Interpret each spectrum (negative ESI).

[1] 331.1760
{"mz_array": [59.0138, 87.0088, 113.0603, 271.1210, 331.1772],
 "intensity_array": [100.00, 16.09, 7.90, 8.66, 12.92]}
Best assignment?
Composition C16H27O7-; not identified further. Elutes at 11.2 min. CE 30.
Assigned peaks: 331.1772 C16H27O7- precursor; 113.0603 C6H9O2-; 87.0088 C3H3O3-; 59.0138 C2H3O2-

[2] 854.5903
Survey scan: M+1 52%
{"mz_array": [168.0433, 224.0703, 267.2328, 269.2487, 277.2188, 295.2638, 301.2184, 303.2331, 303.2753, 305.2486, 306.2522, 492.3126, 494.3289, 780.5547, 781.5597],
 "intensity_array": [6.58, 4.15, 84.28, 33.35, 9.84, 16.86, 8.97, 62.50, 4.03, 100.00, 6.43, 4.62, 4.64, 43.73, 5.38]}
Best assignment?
phosphatidylcholine; PC 37:4; C45H82NO8P; [M+CH3COO]-. Elutes at 11.1 min. CE 30.
Assigned peaks: 780.5547 C44H79NO8P-; 305.2486 C20H33O2-; 303.2331 C20H31O2-; 295.2638 C19H35O2-; 269.2487 C17H33O2-; 267.2328 C17H31O2-; 224.0703 C7H15NO5P-; 168.0433 C4H11NO4P-

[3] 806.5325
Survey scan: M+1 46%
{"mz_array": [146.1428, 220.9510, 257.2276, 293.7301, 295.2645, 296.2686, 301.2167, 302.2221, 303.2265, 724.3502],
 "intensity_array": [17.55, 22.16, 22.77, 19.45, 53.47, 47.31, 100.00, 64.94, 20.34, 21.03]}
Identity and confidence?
Not annotated. Elutes at 11.2 min. CE 30.

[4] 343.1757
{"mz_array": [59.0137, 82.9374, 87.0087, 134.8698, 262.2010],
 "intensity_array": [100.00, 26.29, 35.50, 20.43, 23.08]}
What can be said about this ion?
Composition C17H27O7-; not identified further. Elutes at 11.1 min. CE 30.
Assigned peaks: 87.0087 C3H3O3-; 59.0137 C2H3O2-

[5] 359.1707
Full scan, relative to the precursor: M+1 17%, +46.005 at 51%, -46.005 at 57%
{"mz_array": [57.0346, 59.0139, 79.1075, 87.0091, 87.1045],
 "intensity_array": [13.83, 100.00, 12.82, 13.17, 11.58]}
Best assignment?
Ion formula probably C17H27O8-. Elutes at 11.1 min. CE 30.
Assigned peaks: 87.0091 C3H3O3-; 59.0139 C2H3O2-; 57.0346 C3H5O-

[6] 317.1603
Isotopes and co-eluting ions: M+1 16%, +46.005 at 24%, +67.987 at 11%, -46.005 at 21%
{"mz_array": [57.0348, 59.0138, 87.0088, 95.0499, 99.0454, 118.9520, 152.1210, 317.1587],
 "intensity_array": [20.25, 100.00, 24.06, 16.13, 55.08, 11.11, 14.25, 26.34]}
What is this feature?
Composition C15H25O7-; not identified further. Elutes at 11.1 min. CE 30.
Assigned peaks: 317.1587 C15H25O7- precursor; 99.0454 C5H7O2-; 95.0499 C6H7O-; 87.0088 C3H3O3-; 59.0138 C2H3O2-; 57.0348 C3H5O-

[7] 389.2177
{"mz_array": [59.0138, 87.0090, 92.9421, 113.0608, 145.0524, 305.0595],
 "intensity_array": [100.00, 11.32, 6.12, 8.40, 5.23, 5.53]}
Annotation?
Composition C19H33O8-; not identified further. Elutes at 11.2 min. CE 30.
Assigned peaks: 113.0608 C6H9O2-; 87.0090 C3H3O3-; 59.0138 C2H3O2-

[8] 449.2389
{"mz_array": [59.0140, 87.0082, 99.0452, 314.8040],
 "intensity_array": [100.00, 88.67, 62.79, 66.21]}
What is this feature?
Composition C21H37O10-; not identified further. Another ion of the same compound would help confirm this. Elutes at 11.1 min. CE 30.
Assigned peaks: 99.0452 C5H7O2-; 87.0082 C3H3O3-; 59.0140 C2H3O2-

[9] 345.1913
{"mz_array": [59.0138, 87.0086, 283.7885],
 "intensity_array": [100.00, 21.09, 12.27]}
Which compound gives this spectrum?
Composition C17H29O7-; not identified further. Elutes at 11.2 min. CE 30.
Assigned peaks: 87.0086 C3H3O3-; 59.0138 C2H3O2-

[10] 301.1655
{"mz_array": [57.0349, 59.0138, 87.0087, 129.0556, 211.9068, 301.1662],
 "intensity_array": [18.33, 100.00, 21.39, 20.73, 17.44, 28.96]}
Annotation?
Composition C15H25O6-; not identified further. Elutes at 11.1 min. CE 30.
Assigned peaks: 301.1662 C15H25O6- precursor; 129.0556 C6H9O3-; 87.0087 C3H3O3-; 59.0138 C2H3O2-; 57.0349 C3H5O-

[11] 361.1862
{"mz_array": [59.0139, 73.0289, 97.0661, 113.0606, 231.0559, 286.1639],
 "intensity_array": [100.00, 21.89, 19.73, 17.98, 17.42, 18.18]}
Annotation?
Composition C17H29O8-; not identified further. Elutes at 11.1 min. CE 30.
Assigned peaks: 113.0606 C6H9O2-; 97.0661 C6H9O-; 73.0289 C3H5O2-; 59.0139 C2H3O2-

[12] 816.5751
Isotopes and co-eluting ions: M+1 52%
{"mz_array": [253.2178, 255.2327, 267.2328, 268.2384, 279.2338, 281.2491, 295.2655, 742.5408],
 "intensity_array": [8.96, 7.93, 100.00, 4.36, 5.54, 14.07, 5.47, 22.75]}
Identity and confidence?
Lipid: PC 17:1_17:1 (C42H80NO8P, [M+CH3COO]-). Elutes at 11.1 min. CE 30.
Assigned peaks: 742.5408 C41H77NO8P-; 281.2491 C18H33O2-; 279.2338 C18H31O2-; 267.2328 C17H31O2-; 255.2327 C16H31O2-; 253.2178 C16H29O2-

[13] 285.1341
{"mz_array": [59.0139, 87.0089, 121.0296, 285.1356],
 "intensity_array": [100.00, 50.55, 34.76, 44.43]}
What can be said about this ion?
Composition C14H21O6-; not identified further. Elutes at 11.2 min. CE 30.
Assigned peaks: 285.1356 C14H21O6- precursor; 121.0296 C7H5O2-; 87.0089 C3H3O3-; 59.0139 C2H3O2-

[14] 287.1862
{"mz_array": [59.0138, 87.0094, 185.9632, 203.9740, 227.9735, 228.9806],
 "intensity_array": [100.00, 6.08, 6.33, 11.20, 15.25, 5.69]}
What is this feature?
Composition C15H27O5-; not identified further. Another ion of the same compound would help confirm this. Elutes at 11.2 min. CE 30.
Assigned peaks: 87.0094 C3H3O3-; 59.0138 C2H3O2-

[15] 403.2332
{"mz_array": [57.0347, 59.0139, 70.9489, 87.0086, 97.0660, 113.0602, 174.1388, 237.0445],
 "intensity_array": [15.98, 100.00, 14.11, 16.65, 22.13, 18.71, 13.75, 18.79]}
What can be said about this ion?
Composition C20H35O8-; not identified further. Elutes at 11.2 min. CE 30.
Assigned peaks: 113.0602 C6H9O2-; 97.0660 C6H9O-; 87.0086 C3H3O3-; 59.0139 C2H3O2-; 57.0347 C3H5O-

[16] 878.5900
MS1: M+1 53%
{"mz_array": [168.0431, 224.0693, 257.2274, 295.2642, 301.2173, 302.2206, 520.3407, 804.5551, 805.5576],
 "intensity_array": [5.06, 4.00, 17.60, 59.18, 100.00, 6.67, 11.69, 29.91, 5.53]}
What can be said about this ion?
Head-group and chain ions give phosphatidylcholine: PC 19:1_20:5, C47H82NO8P, [M+CH3COO]-. Double-bond positions are not determined. Elutes at 11.2 min. CE 30.
Assigned peaks: 804.5551 C46H79NO8P-; 520.3407 C26H51NO7P-; 301.2173 C20H29O2-; 295.2642 C19H35O2-; 257.2274 C19H29-; 224.0693 C7H15NO5P-; 168.0431 C4H11NO4P-

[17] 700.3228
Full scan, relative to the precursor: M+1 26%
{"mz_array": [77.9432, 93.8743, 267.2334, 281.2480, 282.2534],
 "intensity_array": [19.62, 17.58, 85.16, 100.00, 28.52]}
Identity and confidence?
No confident match or formula. Elutes at 11.1 min. CE 30.

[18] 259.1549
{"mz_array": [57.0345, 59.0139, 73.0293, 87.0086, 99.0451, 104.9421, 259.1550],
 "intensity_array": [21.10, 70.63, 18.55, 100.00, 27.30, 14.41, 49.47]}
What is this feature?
Composition C13H23O5-; not identified further. Elutes at 11.1 min. CE 30.
Assigned peaks: 259.1550 C13H23O5- precursor; 99.0451 C5H7O2-; 87.0086 C3H3O3-; 73.0293 C3H5O2-; 59.0139 C2H3O2-; 57.0345 C3H5O-

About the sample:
Species: Caenorhabditis elegans
Acquired on: Thermo Orbitrap ID-X Tribrid
Preparation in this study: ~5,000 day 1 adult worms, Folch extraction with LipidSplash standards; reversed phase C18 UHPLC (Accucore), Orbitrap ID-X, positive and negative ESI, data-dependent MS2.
Sample metadata: time: day 1 adult; method: negative mode lipidomics, C18; material: whole worms (day 1 adults); medium: NGM plates with OP50, 51 mM NaCl; genotype: osm-8(dr170) mutant
Data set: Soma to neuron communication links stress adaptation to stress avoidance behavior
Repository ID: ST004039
